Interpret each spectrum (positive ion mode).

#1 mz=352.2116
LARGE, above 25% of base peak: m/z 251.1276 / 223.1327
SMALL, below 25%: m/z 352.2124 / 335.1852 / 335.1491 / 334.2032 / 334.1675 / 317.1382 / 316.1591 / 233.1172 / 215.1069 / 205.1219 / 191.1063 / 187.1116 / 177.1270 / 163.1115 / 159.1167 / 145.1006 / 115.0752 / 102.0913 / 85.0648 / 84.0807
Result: The ion is C19H30NO5+. Eluted at 5.5 min.
Peaks:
- 85.0648: C5H9O+
- 115.0752: C6H11O2+
- 163.1115: C11H15O+ loss of C8H15NO4
- 177.1270: C12H17O+ loss of C7H13NO4
- 187.1116: C13H15O+ loss of C6H15NO4
- 191.1063: C12H15O2+ loss of C7H15NO3
- 205.1219: C13H17O2+ loss of C6H13NO3
- 223.1327: C13H19O3+ loss of C6H11NO2
- 233.1172: C14H17O3+ loss of C5H13NO2
- 251.1276: C14H19O4+ loss of C5H11NO
- 352.2124: precursor

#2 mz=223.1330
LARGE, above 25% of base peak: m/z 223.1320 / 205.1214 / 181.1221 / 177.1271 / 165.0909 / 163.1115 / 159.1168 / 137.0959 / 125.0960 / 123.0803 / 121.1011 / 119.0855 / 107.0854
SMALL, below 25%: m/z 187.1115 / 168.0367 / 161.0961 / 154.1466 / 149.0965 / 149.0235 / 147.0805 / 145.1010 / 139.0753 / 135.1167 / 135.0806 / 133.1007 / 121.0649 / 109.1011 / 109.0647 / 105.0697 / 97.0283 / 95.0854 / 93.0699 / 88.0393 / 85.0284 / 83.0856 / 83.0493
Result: The ion is C13H19O3+. Eluted at 5.4 min.
Peaks:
- 83.0493: C5H7O+ loss of C8H12O2
- 83.0856: C6H11+ loss of C7H8O3
- 85.0284: C4H5O2+ loss of C9H14O
- 93.0699: C7H9+ loss of C6H10O3
- 95.0854: C7H11+ loss of C6H8O3
- 97.0283: C5H5O2+ loss of C8H14O
- 105.0697: C8H9+ loss of C5H10O3
- 107.0854: C8H11+ loss of C5H8O3
- 109.0647: C7H9O+ loss of C6H10O2
- 109.1011: C8H13+ loss of C5H6O3
- 119.0855: C9H11+ loss of C4H8O3
- 121.0649: C8H9O+ loss of C5H10O2
- 121.1011: C9H13+ loss of C4H6O3
- 123.0803: C8H11O+ loss of C5H8O2
- 125.0960: C8H13O+ loss of C5H6O2
- 133.1007: C10H13+ loss of C3H6O3
- 135.0806: C9H11O+ loss of C4H8O2
- 135.1167: C10H15+ loss of C3H4O3
- 137.0959: C9H13O+ loss of C4H6O2
- 139.0753: C8H11O2+ loss of C5H8O
- 145.1010: C11H13+ loss of C2H6O3
- 147.0805: C10H11O+ loss of C3H8O2
- 149.0965: C10H13O+ loss of C3H6O2
- 159.1168: C12H15+ loss of CH2O2 + H2O
- 161.0961: C11H13O+ loss of C2H6O2
- 163.1115: C11H15O+ loss of C2H4O2
- 165.0909: C10H13O2+ loss of C3H6O
- 177.1271: C12H17O+ loss of CH2O2
- 181.1221: C11H17O2+ loss of C2H2O
- 187.1115: C13H15O+ loss of 2 H2O
- 205.1214: C13H17O2+ loss of H2O
- 223.1320: precursor

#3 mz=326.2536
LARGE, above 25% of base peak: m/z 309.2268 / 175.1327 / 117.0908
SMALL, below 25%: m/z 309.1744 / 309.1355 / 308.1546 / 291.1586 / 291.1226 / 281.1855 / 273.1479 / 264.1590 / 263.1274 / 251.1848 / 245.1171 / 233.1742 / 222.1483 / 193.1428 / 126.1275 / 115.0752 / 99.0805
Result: Likely formula C15H32O6 ([M+NH4]+, ion C15H36NO6+). Eluted at 5.4 min.
Peaks:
- 99.0805: C6H11O+
- 115.0752: C6H11O2+
- 117.0908: C6H13O2+
- 175.1327: C9H19O3+ loss of C6H17NO3
- 193.1428: C9H21O4+ loss of C6H15NO2
- 233.1742: C12H25O4+ loss of C3H11NO2
- 309.2268: C15H33O6+ loss of NH3

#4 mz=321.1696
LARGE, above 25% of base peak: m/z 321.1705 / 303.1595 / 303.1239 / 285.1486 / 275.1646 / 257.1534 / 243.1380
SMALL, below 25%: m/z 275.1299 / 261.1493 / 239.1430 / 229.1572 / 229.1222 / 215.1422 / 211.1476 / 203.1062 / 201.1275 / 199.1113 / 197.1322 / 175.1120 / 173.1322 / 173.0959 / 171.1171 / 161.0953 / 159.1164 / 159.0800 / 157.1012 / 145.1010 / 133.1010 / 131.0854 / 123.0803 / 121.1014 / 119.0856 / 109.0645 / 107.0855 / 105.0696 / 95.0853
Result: Likely formula C18H24O5 ([M+H]+, ion C18H25O5+). Eluted at 5.3 min.
Peaks:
- 95.0853: C7H11+
- 105.0696: C8H9+
- 107.0855: C8H11+
- 109.0645: C7H9O+
- 119.0856: C9H11+
- 121.1014: C9H13+
- 123.0803: C8H11O+ loss of C10H14O4
- 131.0854: C10H11+ loss of C8H14O5
- 133.1010: C10H13+ loss of C8H12O5
- 145.1010: C11H13+ loss of C7H12O5
- 157.1012: C12H13+ loss of C6H12O5
- 159.0800: C11H11O+ loss of C7H14O4
- 159.1164: C12H15+ loss of C6H10O5
- 161.0953: C11H13O+ loss of C7H12O4
- 171.1171: C13H15+ loss of C5H10O5
- 173.0959: C12H13O+ loss of C6H12O4
- 173.1322: C13H17+ loss of C5H8O5
- 175.1120: C12H15O+ loss of C6H10O4
- 197.1322: C15H17+ loss of C3H8O5
- 199.1113: C14H15O+ loss of C4H10O4
- 201.1275: C14H17O+ loss of C4H8O4
- 203.1062: C13H15O2+ loss of C5H10O3
- 211.1476: C16H19+ loss of C2H6O5
- 215.1422: C15H19O+ loss of C3H6O4
- 229.1222: C15H17O2+ loss of C3H8O3
- 239.1430: C17H19O+ loss of CH6O4
- 243.1380: C16H19O2+ loss of C2H6O3
- 257.1534: C17H21O2+ loss of CH2O2 + H2O
- 275.1646: C17H23O3+ loss of CH2O2
- 285.1486: C18H21O3+ loss of 2 H2O
- 303.1595: C18H23O4+ loss of H2O
- 321.1705: precursor

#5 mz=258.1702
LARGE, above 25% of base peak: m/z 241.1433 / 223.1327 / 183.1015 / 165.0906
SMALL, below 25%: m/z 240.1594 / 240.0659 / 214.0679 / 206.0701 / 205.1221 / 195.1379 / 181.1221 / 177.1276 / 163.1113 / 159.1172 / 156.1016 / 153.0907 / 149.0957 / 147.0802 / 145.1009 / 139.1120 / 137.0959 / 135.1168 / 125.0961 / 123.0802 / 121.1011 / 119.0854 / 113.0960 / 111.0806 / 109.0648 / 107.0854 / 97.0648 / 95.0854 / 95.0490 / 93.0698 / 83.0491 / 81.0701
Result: The ion is C13H24NO4+. Eluted at 5.4 min.
Peaks:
- 81.0701: C6H9+ loss of C7H15NO4
- 83.0491: C5H7O+ loss of C8H17NO3
- 93.0698: C7H9+ loss of C6H15NO4
- 95.0490: C6H7O+ loss of C7H17NO3
- 95.0854: C7H11+ loss of C6H13NO4
- 97.0648: C6H9O+ loss of C7H15NO3
- 107.0854: C8H11+ loss of C5H13NO4
- 109.0648: C7H9O+ loss of C6H15NO3
- 111.0806: C7H11O+ loss of C6H13NO3
- 113.0960: C7H13O+ loss of C6H11NO3
- 119.0854: C9H11+ loss of C4H13NO4
- 121.1011: C9H13+ loss of C4H11NO4
- 123.0802: C8H11O+ loss of C5H13NO3
- 125.0961: C8H13O+ loss of C5H11NO3
- 135.1168: C10H15+ loss of C3H9NO4
- 137.0959: C9H13O+ loss of C4H11NO3
- 139.1120: C9H15O+ loss of C4H9NO3
- 145.1009: C11H13+ loss of C2H11NO4
- 147.0802: C10H11O+ loss of C3H13NO3
- 149.0957: C10H13O+ loss of C3H11NO3
- 153.0907: C9H13O2+ loss of C4H11NO2
- 156.1016: C8H14NO2+ loss of C5H10O2
- 159.1172: C12H15+ loss of CH9NO4
- 163.1113: C11H15O+ loss of C2H9NO3
- 165.0906: C10H13O2+ loss of C3H11NO2
- 177.1276: C12H17O+ loss of CH7NO3
- 181.1221: C11H17O2+ loss of C2H7NO2
- 183.1015: C10H15O3+ loss of C3H9NO
- 195.1379: C12H19O2+ loss of CH5NO2
- 205.1221: C13H17O2+ loss of 2 H2O + NH3
- 223.1327: C13H19O3+ loss of H2O + NH3
- 240.1594: C13H22NO3+ loss of H2O
- 241.1433: C13H21O4+ loss of NH3

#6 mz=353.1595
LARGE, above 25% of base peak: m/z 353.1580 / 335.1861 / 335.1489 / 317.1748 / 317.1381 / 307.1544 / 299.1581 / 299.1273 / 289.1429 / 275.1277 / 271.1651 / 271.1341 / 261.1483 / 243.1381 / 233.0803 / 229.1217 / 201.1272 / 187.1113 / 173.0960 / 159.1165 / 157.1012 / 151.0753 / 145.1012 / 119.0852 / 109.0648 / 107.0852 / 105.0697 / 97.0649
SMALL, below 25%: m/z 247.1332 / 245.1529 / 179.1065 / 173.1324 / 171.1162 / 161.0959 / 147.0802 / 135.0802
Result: Likely formula C18H24O7 ([M+H]+, ion C18H25O7+). Eluted at 5.2 min.
Possible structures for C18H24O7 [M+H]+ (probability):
- CC1C(=O)OC2CC34C5CC(C(C)(C)C)C3C(O)OC4(C(=O)O5)C21O 0.15
- CC1C2OC3=C(C(=O)OC3(C)O)C(=O)C1(C)C1CCCCC1(O)C2O 0.05
- C=C(C)C1C2OC(=O)C1C1(O)C3OC3C3(CCC(C)(O)O3)C1(C)C2O 0.04
- CC(=O)C1=C(C(=O)O)OC2C(O)C3(O)CCCCC3C(C)(C1=O)C2C 0.04
- something else 0.72
Peaks:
- 97.0649: C6H9O+
- 105.0697: C8H9+
- 107.0852: C8H11+
- 109.0648: C7H9O+
- 119.0852: C9H11+
- 135.0802: C9H11O+
- 145.1012: C11H13+
- 147.0802: C10H11O+
- 151.0753: C9H11O2+
- 157.1012: C12H13+ loss of C6H12O7
- 159.1165: C12H15+ loss of C6H10O7
- 161.0959: C11H13O+ loss of C7H12O6
- 171.1162: C13H15+ loss of C5H10O7
- 173.0960: C12H13O+ loss of C6H12O6
- 173.1324: C13H17+ loss of C5H8O7
- 179.1065: C11H15O2+ loss of C7H10O5
- 187.1113: C13H15O+ loss of C5H10O6
- 201.1272: C14H17O+ loss of C4H8O6
- 229.1217: C15H17O2+ loss of C3H8O5
- 233.0803: C13H13O4+ loss of C5H12O3
- 243.1381: C16H19O2+ loss of C2H6O5
- 245.1529: C16H21O2+ loss of C2H4O5
- 247.1332: C15H19O3+ loss of C3H6O4
- 261.1483: C16H21O3+ loss of C2H4O4
- 275.1277: C16H19O4+ loss of C2H6O3
- 289.1429: C17H21O4+ loss of CH2O2 + H2O
- 299.1273: C18H19O4+ loss of 3 H2O
- 307.1544: C17H23O5+ loss of CH2O2
- 317.1381: C18H21O5+ loss of 2 H2O
- 335.1489: C18H23O6+ loss of H2O
- 353.1580: precursor

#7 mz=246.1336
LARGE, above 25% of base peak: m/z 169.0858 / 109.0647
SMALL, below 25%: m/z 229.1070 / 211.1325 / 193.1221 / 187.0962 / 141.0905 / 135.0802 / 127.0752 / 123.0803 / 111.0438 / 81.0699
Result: The ion is C11H20NO5+. Eluted at 5.2 min.
Peaks:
- 81.0699: C6H9+ loss of C5H11NO5
- 109.0647: C7H9O+ loss of C4H11NO4
- 111.0438: C6H7O2+ loss of C5H13NO3
- 123.0803: C8H11O+ loss of C3H9NO4
- 141.0905: C8H13O2+ loss of C3H7NO3
- 169.0858: C9H13O3+ loss of C2H7NO2
- 187.0962: C9H15O4+ loss of C2H5NO
- 229.1070: C11H17O5+ loss of NH3

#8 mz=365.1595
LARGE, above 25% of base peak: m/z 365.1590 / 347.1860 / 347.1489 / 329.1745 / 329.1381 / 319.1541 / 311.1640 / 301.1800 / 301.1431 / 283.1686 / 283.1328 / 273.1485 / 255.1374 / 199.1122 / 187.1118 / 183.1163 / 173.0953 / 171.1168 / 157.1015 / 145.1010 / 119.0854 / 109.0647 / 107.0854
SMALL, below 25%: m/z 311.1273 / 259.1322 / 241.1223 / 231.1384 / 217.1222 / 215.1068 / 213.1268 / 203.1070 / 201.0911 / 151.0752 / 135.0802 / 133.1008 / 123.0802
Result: Likely formula C19H24O7 ([M+H]+, ion C19H25O7+). Eluted at 5.3 min.
Peaks:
- 107.0854: C8H11+
- 109.0647: C7H9O+
- 119.0854: C9H11+
- 123.0802: C8H11O+
- 133.1008: C10H13+
- 135.0802: C9H11O+
- 145.1010: C11H13+
- 151.0752: C9H11O2+
- 157.1015: C12H13+
- 171.1168: C13H15+ loss of C6H10O7
- 173.0953: C12H13O+ loss of C7H12O6
- 183.1163: C14H15+ loss of C5H10O7
- 187.1118: C13H15O+ loss of C6H10O6
- 199.1122: C14H15O+ loss of C5H10O6
- 201.0911: C13H13O2+ loss of C6H12O5
- 203.1070: C13H15O2+ loss of C6H10O5
- 213.1268: C15H17O+ loss of C4H8O6
- 215.1068: C14H15O2+ loss of C5H10O5
- 217.1222: C14H17O2+ loss of C5H8O5
- 231.1384: C15H19O2+ loss of C4H6O5
- 241.1223: C16H17O2+ loss of C3H8O5
- 255.1374: C17H19O2+ loss of C2H6O5
- 259.1322: C16H19O3+ loss of C3H6O4
- 273.1485: C17H21O3+ loss of C2H4O4
- 283.1328: C18H19O3+ loss of CH6O4
- 301.1431: C18H21O4+ loss of CH2O2 + H2O
- 311.1273: C19H19O4+ loss of 3 H2O
- 319.1541: C18H23O5+ loss of CH2O2
- 329.1381: C19H21O5+ loss of 2 H2O
- 347.1489: C19H23O6+ loss of H2O
- 365.1590: precursor

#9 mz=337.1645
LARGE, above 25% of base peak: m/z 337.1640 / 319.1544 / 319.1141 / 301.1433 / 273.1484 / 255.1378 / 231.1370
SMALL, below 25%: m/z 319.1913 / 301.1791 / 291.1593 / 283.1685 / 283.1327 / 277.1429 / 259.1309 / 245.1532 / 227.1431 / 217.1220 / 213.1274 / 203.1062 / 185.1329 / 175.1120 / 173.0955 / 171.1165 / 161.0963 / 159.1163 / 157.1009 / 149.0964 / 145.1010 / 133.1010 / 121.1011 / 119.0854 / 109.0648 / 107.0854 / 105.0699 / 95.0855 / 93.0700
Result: Likely formula C18H24O6 ([M+H]+, ion C18H25O6+). Eluted at 5.3 min.
Peaks:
- 93.0700: C7H9+
- 95.0855: C7H11+
- 105.0699: C8H9+
- 107.0854: C8H11+
- 109.0648: C7H9O+
- 119.0854: C9H11+
- 121.1011: C9H13+
- 133.1010: C10H13+
- 145.1010: C11H13+ loss of C7H12O6
- 149.0964: C10H13O+ loss of C8H12O5
- 157.1009: C12H13+ loss of C6H12O6
- 159.1163: C12H15+ loss of C6H10O6
- 161.0963: C11H13O+ loss of C7H12O5
- 171.1165: C13H15+ loss of C5H10O6
- 173.0955: C12H13O+ loss of C6H12O5
- 175.1120: C12H15O+ loss of C6H10O5
- 185.1329: C14H17+ loss of C4H8O6
- 203.1062: C13H15O2+ loss of C5H10O4
- 213.1274: C15H17O+ loss of C3H8O5
- 217.1220: C14H17O2+ loss of C4H8O4
- 227.1431: C16H19O+ loss of C2H6O5
- 231.1370: C15H19O2+ loss of C3H6O4
- 245.1532: C16H21O2+ loss of C2H4O4
- 255.1378: C17H19O2+ loss of CH6O4
- 273.1484: C17H21O3+ loss of CH2O2 + H2O
- 277.1429: C16H21O4+ loss of C2H4O2
- 283.1327: C18H19O3+ loss of 3 H2O
- 291.1593: C17H23O4+ loss of CH2O2
- 301.1433: C18H21O4+ loss of 2 H2O
- 319.1544: C18H23O5+ loss of H2O
- 337.1640: precursor

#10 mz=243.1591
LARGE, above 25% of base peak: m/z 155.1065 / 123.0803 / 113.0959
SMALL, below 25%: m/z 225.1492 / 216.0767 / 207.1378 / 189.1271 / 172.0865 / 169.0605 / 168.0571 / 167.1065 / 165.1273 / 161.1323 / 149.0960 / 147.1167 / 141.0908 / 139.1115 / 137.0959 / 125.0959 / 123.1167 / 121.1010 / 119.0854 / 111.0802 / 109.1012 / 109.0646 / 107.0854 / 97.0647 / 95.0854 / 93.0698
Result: Likely formula C13H22O4 ([M+H]+, ion C13H23O4+). Eluted at 5.4 min.
Peaks:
- 93.0698: C7H9+ loss of C6H14O4
- 95.0854: C7H11+ loss of C6H12O4
- 97.0647: C6H9O+ loss of C7H14O3
- 107.0854: C8H11+ loss of C5H12O4
- 113.0959: C7H13O+ loss of C6H10O3
- 119.0854: C9H11+ loss of C4H12O4
- 121.1010: C9H13+ loss of C4H10O4
- 123.0803: C8H11O+ loss of C5H12O3
- 123.1167: C9H15+ loss of C4H8O4
- 137.0959: C9H13O+ loss of C4H10O3
- 139.1115: C9H15O+ loss of C4H8O3
- 141.0908: C8H13O2+ loss of C5H10O2
- 147.1167: C11H15+ loss of C2H8O4
- 149.0960: C10H13O+ loss of C3H10O3
- 155.1065: C9H15O2+ loss of C4H8O2
- 165.1273: C11H17O+ loss of C2H6O3
- 167.1065: C10H15O2+ loss of C3H8O2
- 189.1271: C13H17O+ loss of 3 H2O
- 207.1378: C13H19O2+ loss of 2 H2O

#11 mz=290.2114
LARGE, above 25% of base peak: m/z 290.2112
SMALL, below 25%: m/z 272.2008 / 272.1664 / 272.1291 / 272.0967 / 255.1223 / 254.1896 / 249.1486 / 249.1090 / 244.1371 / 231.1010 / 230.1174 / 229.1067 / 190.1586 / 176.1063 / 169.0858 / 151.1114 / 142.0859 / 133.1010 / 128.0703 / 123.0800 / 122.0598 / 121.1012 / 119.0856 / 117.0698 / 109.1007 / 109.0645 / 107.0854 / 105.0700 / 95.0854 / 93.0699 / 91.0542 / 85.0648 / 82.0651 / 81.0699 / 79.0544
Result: The ion is C18H28NO2+. Eluted at 5.2 min.
Peaks:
- 79.0544: C6H7+
- 81.0699: C6H9+
- 82.0651: C5H8N+
- 85.0648: C5H9O+
- 91.0542: C7H7+ loss of C11H21NO2
- 93.0699: C7H9+ loss of C11H19NO2
- 95.0854: C7H11+ loss of C11H17NO2
- 105.0700: C8H9+ loss of C10H19NO2
- 107.0854: C8H11+ loss of C10H17NO2
- 109.0645: C7H9O+ loss of C11H19NO
- 109.1007: C8H13+ loss of C10H15NO2
- 117.0698: C9H9+ loss of C9H19NO2
- 119.0856: C9H11+ loss of C9H17NO2
- 121.1012: C9H13+ loss of C9H15NO2
- 122.0598: C7H8NO+ loss of C11H20O
- 123.0800: C8H11O+ loss of C10H17NO
- 128.0703: C6H10NO2+ loss of C12H18
- 133.1010: C10H13+ loss of C8H15NO2
- 142.0859: C7H12NO2+ loss of C11H16
- 151.1114: C10H15O+ loss of C8H13NO
- 176.1063: C11H14NO+ loss of C7H14O
- 190.1586: C13H20N+ loss of C5H8O2
- 254.1896: C18H24N+ loss of 2 H2O
- 272.2008: C18H26NO+ loss of H2O
- 290.2112: precursor

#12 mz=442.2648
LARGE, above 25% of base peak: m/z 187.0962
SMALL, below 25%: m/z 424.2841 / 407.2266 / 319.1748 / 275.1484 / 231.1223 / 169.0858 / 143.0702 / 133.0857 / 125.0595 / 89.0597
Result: Likely formula C19H36O10 ([M+NH4]+, ion C19H40NO10+). Eluted at 5.3 min.
Possible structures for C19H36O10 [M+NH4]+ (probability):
- O=C(O)CCCCCC(=O)OCCOCCOCCOCCOCCOCCO (in silico) 0.16
- something else 0.84
Peaks:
- 89.0597: C4H9O2+
- 125.0595: C7H9O2+
- 133.0857: C6H13O3+
- 143.0702: C7H11O3+
- 169.0858: C9H13O3+
- 187.0962: C9H15O4+
- 231.1223: C11H19O5+
- 407.2266: C19H35O9+ loss of H2O + NH3

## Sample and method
Source given for the study: environmental samples
MS platform: Q Exactive
Study design: Ocean dissolved organic matter (DOM) from a coastal pier was extracted on PPL sorbent at different sample pH values to optimize extraction. Duplicate extractions at pH 3 to 6 are compared, with blanks included.
Preparation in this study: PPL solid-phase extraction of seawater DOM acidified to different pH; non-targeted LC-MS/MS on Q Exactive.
Treatment: sample pH 6 before extraction
Setting: coastal pier, seawater
Material: seawater dissolved organic matter
Extract: PPL solid-phase extraction at pH 6
Dataset: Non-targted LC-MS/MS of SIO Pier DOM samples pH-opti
